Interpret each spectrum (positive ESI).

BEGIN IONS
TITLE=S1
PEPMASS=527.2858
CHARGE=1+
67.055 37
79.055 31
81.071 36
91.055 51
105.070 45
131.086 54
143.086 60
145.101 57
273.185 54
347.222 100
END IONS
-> Ion formula C27H43O10+; adduct and structure open. Estimated probability 0.96. Energy setting: 27.5.
Fragment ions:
  67.055 C5H7+
  79.055 C6H7+
  81.071 C6H9+
  91.055 C7H7+
  105.070 C8H9+
  131.086 C10H11+
  143.086 C11H11+
  145.101 C11H13+
  273.185 C18H25O2+
  347.222 C21H31O4+

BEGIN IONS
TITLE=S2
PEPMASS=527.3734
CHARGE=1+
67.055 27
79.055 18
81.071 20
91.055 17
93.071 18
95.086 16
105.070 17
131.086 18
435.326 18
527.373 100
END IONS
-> Ion formula C33H51O5+; adduct and structure open. Estimated probability 0.97. Energy setting: 27.5.
Fragment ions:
  67.055 C5H7+
  79.055 C6H7+
  81.071 C6H9+
  91.055 C7H7+
  93.071 C7H9+
  95.086 C7H11+
  105.070 C8H9+
  131.086 C10H11+
  435.326 C30H43O2+ (C3H8O3 lost)
  527.373 C33H51O5+ (precursor)

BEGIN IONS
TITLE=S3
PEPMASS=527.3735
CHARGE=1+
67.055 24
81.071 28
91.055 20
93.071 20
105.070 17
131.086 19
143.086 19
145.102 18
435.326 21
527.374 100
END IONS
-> Ion formula C33H51O5+; adduct and structure open. Estimated probability 0.97. Energy setting: 27.5.
Fragment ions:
  67.055 C5H7+
  81.071 C6H9+
  91.055 C7H7+
  93.071 C7H9+
  105.070 C8H9+
  131.086 C10H11+
  143.086 C11H11+
  145.102 C11H13+
  435.326 C30H43O2+ (C3H8O3 lost)
  527.374 C33H51O5+ (precursor)

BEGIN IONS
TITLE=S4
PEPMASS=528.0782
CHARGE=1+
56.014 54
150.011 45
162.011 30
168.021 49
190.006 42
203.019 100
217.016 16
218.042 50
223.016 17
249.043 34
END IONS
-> Putatively Indoxacarb (C22H17ClF3N3O7, [M+H]+): FC(F)(F)Oc1ccc(N(C(=O)OC)C(=O)N2COC3(C(=O)OC)Cc4cc(Cl)ccc4C3=N2)cc1. Energy setting: 27.5.
Fragment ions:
  56.014 C2H2NO+
  249.043 C12H10ClN2O2+

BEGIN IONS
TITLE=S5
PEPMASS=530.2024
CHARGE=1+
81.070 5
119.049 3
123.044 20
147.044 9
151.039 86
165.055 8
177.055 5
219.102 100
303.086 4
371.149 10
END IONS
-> Ion formula probably C27H32NO10+. Estimated probability 0.76. Energy setting: 27.5.
Fragment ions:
  81.070 C6H9+
  123.044 C7H7O2+
  147.044 C9H7O2+
  151.039 C8H7O3+
  165.055 C9H9O3+
  177.055 C10H9O3+
  219.102 C13H15O3+
  303.086 C16H15O6+
  371.149 C21H23O6+

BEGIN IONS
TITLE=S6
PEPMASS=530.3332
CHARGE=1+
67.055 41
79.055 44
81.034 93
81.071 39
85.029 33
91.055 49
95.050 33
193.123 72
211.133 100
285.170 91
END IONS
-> Ion C27H48NO9+, likely [M+NH4]+ of C27H44O9; structure open. Estimated probability 0.97. Energy setting: 27.5.
Fragment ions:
  67.055 C5H7+
  79.055 C6H7+
  81.034 C5H5O+
  81.071 C6H9+
  85.029 C4H5O2+
  91.055 C7H7+
  95.050 C6H7O+
  193.123 C12H17O2+
  211.133 C12H19O3+
  285.170 C15H25O5+

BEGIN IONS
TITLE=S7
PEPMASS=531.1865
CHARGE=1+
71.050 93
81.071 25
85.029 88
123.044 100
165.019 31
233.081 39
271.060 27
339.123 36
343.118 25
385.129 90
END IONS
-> Ion C27H31O11+, likely [M+H]+ of C27H30O11; structure open. Estimated probability 0.96. Energy setting: 27.5.
Fragment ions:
  71.050 C4H7O+
  81.071 C6H9+
  85.029 C4H5O2+
  123.044 C7H7O2+
  165.019 C8H5O4+
  233.081 C13H13O4+
  271.060 C15H11O5+
  339.123 C20H19O5+
  343.118 C19H19O6+
  385.129 C21H21O7+

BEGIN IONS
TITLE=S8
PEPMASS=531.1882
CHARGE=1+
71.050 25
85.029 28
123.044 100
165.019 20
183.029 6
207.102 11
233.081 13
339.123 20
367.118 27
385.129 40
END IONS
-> Ion C27H31O11+, likely [M+H]+ of C27H30O11; structure open. Estimated probability 0.98. Energy setting: 27.5.
Fragment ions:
  71.050 C4H7O+
  85.029 C4H5O2+
  123.044 C7H7O2+
  165.019 C8H5O4+
  183.029 C8H7O5+
  207.102 C12H15O3+
  233.081 C13H13O4+
  339.123 C20H19O5+
  367.118 C21H19O6+
  385.129 C21H21O7+

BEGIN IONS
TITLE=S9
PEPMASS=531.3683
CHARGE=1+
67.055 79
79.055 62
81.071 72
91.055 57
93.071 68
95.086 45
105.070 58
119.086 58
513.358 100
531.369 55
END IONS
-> Ion formula C32H51O6+; adduct and structure open. Estimated probability 0.96. Energy setting: 27.5.
Fragment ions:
  67.055 C5H7+
  79.055 C6H7+
  81.071 C6H9+
  91.055 C7H7+
  93.071 C7H9+
  95.086 C7H11+
  105.070 C8H9+
  119.086 C9H11+
  513.358 C32H49O5+ (H2O lost)
  531.369 C32H51O6+ (precursor)

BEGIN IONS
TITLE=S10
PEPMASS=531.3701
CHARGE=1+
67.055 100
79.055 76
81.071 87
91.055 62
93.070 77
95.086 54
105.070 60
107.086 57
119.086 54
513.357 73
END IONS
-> Ion formula C32H51O6+; adduct and structure open. Estimated probability 0.96. Energy setting: 27.5.
Fragment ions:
  67.055 C5H7+
  79.055 C6H7+
  81.071 C6H9+
  91.055 C7H7+
  93.070 C7H9+
  95.086 C7H11+
  105.070 C8H9+
  107.086 C8H11+
  119.086 C9H11+
  513.357 C32H49O5+ (H2O lost)

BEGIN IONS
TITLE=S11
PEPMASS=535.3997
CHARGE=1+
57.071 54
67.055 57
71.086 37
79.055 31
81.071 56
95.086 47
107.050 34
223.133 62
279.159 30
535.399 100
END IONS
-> Ion formula C32H55O6+; adduct and structure open. Estimated probability 0.92. Energy setting: 27.5.
Fragment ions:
  57.071 C4H9+
  67.055 C5H7+
  71.086 C5H11+
  79.055 C6H7+
  81.071 C6H9+
  95.086 C7H11+
  107.050 C7H7O+
  223.133 C13H19O3+
  279.159 C16H23O4+
  535.399 C32H55O6+ (precursor)

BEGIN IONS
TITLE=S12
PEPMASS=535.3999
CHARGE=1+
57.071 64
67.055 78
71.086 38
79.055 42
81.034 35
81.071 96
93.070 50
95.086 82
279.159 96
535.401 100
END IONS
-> Ion formula C32H55O6+; adduct and structure open. Estimated probability 0.92. Energy setting: 27.5.
Fragment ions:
  57.071 C4H9+
  67.055 C5H7+
  71.086 C5H11+
  79.055 C6H7+
  81.034 C5H5O+
  81.071 C6H9+
  93.070 C7H9+
  95.086 C7H11+
  279.159 C16H23O4+
  535.401 C32H55O6+ (precursor)

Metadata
Organism listed for the study: Saraca dives
Acquired on: Q Exactive
Data set: Reference metabolome of Saraca dives, several tissues, redundant spectra removed
